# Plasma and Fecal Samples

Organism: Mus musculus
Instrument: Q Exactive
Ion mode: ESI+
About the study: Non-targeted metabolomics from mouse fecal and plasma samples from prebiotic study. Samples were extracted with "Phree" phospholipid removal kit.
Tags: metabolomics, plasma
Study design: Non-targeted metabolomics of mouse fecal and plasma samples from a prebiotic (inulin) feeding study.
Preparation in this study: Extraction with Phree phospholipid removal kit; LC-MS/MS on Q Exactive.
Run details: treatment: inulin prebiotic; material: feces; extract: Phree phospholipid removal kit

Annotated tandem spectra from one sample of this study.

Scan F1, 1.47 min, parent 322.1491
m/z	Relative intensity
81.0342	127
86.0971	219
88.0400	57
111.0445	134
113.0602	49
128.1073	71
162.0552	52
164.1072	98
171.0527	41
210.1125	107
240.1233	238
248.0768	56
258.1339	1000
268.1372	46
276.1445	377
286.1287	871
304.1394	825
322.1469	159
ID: C13H24NO8+; most likely C13H23NO8 as [M+H]+. No structure assigned. Class: Carboxylic acids and derivatives. Estimated probability 0.99.
Peak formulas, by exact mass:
81.0342 = C5H5O+
86.0971 = C5H12N+
88.0400 = C3H6NO2+
111.0445 = C6H7O2+
113.0602 = C6H9O2+
128.1073 = C7H14NO+ (C6H10O7 lost)
162.0552 = C9H8NO2+ (C4H16O6 lost)
164.1072 = C10H14NO+ (C3H10O7 lost)
210.1125 = C11H16NO3+ (C2H8O5 lost)
240.1233 = C12H18NO4+ (CH6O4 lost)
248.0768 = C9H14NO7+ (C4H10O lost)
258.1339 = C12H20NO5+ (CH2O2 + H2O lost)
276.1445 = C12H22NO6+ (CH2O2 lost)
286.1287 = C13H20NO6+ (2 H2O lost)
304.1394 = C13H22NO7+ (H2O lost)
322.1469 = precursor

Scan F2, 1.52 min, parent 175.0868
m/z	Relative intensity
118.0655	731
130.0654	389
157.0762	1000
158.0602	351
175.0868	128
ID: The ion is C10H11N2O+. Estimated probability 1.00.
Peak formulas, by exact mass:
118.0655 = C8H8N+ (C2H3NO lost)
130.0654 = C9H8N+ (CH3NO lost)
157.0762 = C10H9N2+ (H2O lost)
158.0602 = C10H8NO+ (NH3 lost)
175.0868 = precursor

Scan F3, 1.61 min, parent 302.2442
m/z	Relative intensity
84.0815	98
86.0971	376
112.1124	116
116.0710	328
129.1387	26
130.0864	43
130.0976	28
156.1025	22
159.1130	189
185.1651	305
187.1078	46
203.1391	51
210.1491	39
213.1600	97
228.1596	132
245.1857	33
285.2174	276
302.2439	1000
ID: C15H32N3O3+; most likely C15H31N3O3 as [M+H]+. No structure assigned. Class: Carboxylic acids and derivatives. Estimated probability 0.78.
Peak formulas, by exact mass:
84.0815 = C5H10N+
86.0971 = C5H12N+
112.1124 = C7H14N+ (C8H18N2O3 lost)
116.0710 = C5H10NO2+ (C10H22N2O lost)
129.1387 = C7H17N2+ (C8H15NO3 lost)
130.0864 = C6H12NO2+ (C9H20N2O lost)
130.0976 = C5H12N3O+ (C10H20O2 lost)
156.1025 = C8H14NO2+ (C7H18N2O lost)
159.1130 = C7H15N2O2+ (C8H17NO lost)
185.1651 = C10H21N2O+ (C5H11NO2 lost)
187.1078 = C8H15N2O3+ (C7H17N lost)
203.1391 = C9H19N2O3+ (C6H13N lost)
210.1491 = C12H20NO2+ (C3H12N2O lost)
213.1600 = C11H21N2O2+ (C4H11NO lost)
228.1596 = C12H22NO3+ (C3H10N2 lost)
245.1857 = C12H25N2O3+ (C3H7N lost)
285.2174 = C15H29N2O3+ (NH3 lost)
302.2439 = precursor
